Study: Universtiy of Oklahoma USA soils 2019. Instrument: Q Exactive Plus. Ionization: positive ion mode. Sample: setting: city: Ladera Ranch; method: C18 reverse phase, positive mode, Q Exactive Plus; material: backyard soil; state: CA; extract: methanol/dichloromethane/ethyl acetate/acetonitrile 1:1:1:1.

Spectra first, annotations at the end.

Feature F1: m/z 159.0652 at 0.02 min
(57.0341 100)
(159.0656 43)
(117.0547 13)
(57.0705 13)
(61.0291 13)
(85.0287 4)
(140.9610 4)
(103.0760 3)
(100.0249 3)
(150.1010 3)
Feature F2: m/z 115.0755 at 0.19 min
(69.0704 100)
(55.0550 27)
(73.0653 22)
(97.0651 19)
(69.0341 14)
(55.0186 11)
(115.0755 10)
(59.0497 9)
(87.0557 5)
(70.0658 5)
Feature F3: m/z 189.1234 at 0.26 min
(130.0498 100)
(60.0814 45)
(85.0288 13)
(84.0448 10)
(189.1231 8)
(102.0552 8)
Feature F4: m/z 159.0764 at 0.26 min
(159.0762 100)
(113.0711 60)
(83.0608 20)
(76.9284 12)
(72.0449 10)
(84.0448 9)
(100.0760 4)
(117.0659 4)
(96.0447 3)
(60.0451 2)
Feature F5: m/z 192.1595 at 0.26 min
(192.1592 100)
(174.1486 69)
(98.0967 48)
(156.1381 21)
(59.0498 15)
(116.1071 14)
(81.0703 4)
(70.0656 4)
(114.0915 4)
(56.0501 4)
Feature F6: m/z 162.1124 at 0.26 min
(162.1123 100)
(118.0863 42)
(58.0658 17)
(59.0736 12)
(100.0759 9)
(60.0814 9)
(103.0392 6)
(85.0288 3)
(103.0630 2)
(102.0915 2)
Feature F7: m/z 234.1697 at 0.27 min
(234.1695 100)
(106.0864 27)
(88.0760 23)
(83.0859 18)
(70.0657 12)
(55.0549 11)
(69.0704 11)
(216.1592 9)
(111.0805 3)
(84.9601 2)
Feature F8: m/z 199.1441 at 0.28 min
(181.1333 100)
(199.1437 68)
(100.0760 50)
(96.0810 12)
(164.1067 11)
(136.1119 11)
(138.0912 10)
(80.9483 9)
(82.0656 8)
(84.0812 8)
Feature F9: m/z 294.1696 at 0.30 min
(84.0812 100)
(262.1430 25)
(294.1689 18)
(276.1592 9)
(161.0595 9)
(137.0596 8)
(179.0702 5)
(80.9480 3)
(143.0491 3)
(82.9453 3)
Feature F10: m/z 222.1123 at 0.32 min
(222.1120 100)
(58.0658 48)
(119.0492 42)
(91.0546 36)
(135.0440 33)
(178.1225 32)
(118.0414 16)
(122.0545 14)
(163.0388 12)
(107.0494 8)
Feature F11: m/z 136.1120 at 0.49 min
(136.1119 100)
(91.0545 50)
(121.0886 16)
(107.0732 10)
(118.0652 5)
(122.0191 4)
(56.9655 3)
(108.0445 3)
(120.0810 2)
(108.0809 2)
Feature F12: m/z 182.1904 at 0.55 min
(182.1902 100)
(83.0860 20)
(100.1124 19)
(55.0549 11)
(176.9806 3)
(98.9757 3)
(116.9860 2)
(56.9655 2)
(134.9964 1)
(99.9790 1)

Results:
F1 (159.0652): Composition C7H11O4+; not identified further. (p = 1.00).
Peak assignments: 57.0341 = C3H5O+; 57.0705 = C4H9+; 61.0291 = C2H5O2+; 85.0287 = C4H5O2+; 117.0547 = C5H9O3+; 159.0656 = C7H11O4+ precursor
F2 (115.0755): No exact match. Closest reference: Mevalolactone, CC1(O)CCOC(=O)C1 ([M+H]+ 131.0703), shifted by -15.9949 (-O). Ion C6H11O2+, neutral C6H10O2. Reads as one oxygen fewer (a deoxy form). The link is tentative.
Peak assignments: 55.0550 = C4H7+; 59.0497 = C3H7O+; 69.0341 = C4H5O+; 69.0704 = C5H9+; 73.0653 = C4H9O+; 97.0651 = C6H9O+; 115.0755 = C6H11O2+ precursor
F3 (189.1234): Composition C8H17N2O3+; not identified further.
Chance of each structure: DIBOA tetrahexose, C[N+](C)(C)C(CCC(N)=O)C(=O)[O-] as [M]+ (30%); C[N+](C)(C)CC(CC(N)=O)C(=O)O as [M]+ (in silico) (4%); not listed (66%)
Peak assignments: 60.0814 = C3H10N+; 84.0448 = C4H6NO+; 85.0288 = C4H5O2+; 102.0552 = C4H8NO2+; 130.0498 = C5H8NO3+; 189.1231 = C8H17N2O3+ precursor
F4 (159.0764): 5-hydroxyectoine, C6H10N2O3, [M+H]+, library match (level 2). SMILES CC1=NC(C(=O)O)C(O)CN1.
Peak assignments: 60.0451 = C2H6NO+; 72.0449 = C3H6NO+; 83.0608 = C4H7N2+; 84.0448 = C4H6NO+; 96.0447 = C5H6NO+; 113.0711 = C5H9N2O+; 117.0659 = C4H9N2O2+; 159.0762 = C6H11N2O3+ precursor
F5 (192.1595): [M+H]+ of Triisopropanolamine (C9H21NO3); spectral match. CC(O)CN(CC(C)O)CC(C)O.
Peak assignments: 59.0498 = C3H7O+; 81.0703 = C6H9+; 98.0967 = C6H12N+; 114.0915 = C6H12NO+; 116.1071 = C6H14NO+; 156.1381 = C9H18NO+; 174.1486 = C9H20NO2+; 192.1592 = C9H22NO3+ precursor
F6 (162.1124): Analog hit: Serine betaine | C[N+](C)(C)C(CO)C(=O)O | [M]+ | delta +14.0157 | +CH2. Ion formula C7H16NO3+. Suggests one more CH2 (methylated form or homolog). Treat the relationship as a lead only.
Peak assignments: 58.0658 = C3H8N+; 60.0814 = C3H10N+; 100.0759 = C5H10NO+; 102.0915 = C5H12NO+; 118.0863 = C5H12NO2+; 162.1123 = C7H16NO3+ precursor
F7 (234.1697): Composition C11H24NO4+; not identified further. (p = 1.00).
Peak assignments: 55.0549 = C4H7+; 69.0704 = C5H9+; 70.0657 = C4H8N+; 83.0859 = C6H11+; 88.0760 = C4H10NO+; 106.0864 = C4H12NO2+; 111.0805 = C7H11O+; 216.1592 = C11H22NO3+; 234.1695 = C11H24NO4+ precursor
F8 (199.1441): Composition C10H19N2O2+; not identified further.
Peak assignments: 82.0656 = C5H8N+; 84.0812 = C5H10N+; 96.0810 = C6H10N+; 100.0760 = C5H10NO+; 136.1119 = C9H14N+; 138.0912 = C8H12NO+; 164.1067 = C10H14NO+; 181.1333 = C10H17N2O+; 199.1437 = C10H19N2O2+ precursor
F9 (294.1696): Composition C16H24NO4+; not identified further. (p = 0.96).
Peak assignments: 84.0812 = C5H10N+; 137.0596 = C8H9O2+; 161.0595 = C10H9O2+; 179.0702 = C10H11O3+; 262.1430 = C15H20NO3+; 276.1592 = C16H22NO3+; 294.1689 = C16H24NO4+ precursor
F10 (222.1123): Composition C12H16NO3+; not identified further. (p = 1.00).
Peak assignments: 58.0658 = C3H8N+; 91.0546 = C7H7+; 107.0494 = C7H7O+; 118.0414 = C8H6O+•; 119.0492 = C8H7O+; 135.0440 = C8H7O2+; 163.0388 = C9H7O3+; 178.1225 = C11H16NO+; 222.1120 = C12H16NO3+ precursor
F11 (136.1120): Composition C9H14N+; not identified further. (p = 1.00).
Peak assignments: 91.0545 = C7H7+; 107.0732 = C7H9N+•; 121.0886 = C8H11N+•; 136.1119 = C9H14N+ precursor
F12 (182.1904): Composition C12H24N+; not identified further.
Peak assignments: 55.0549 = C4H7+; 83.0860 = C6H11+; 100.1124 = C6H14N+; 182.1902 = C12H24N+ precursor
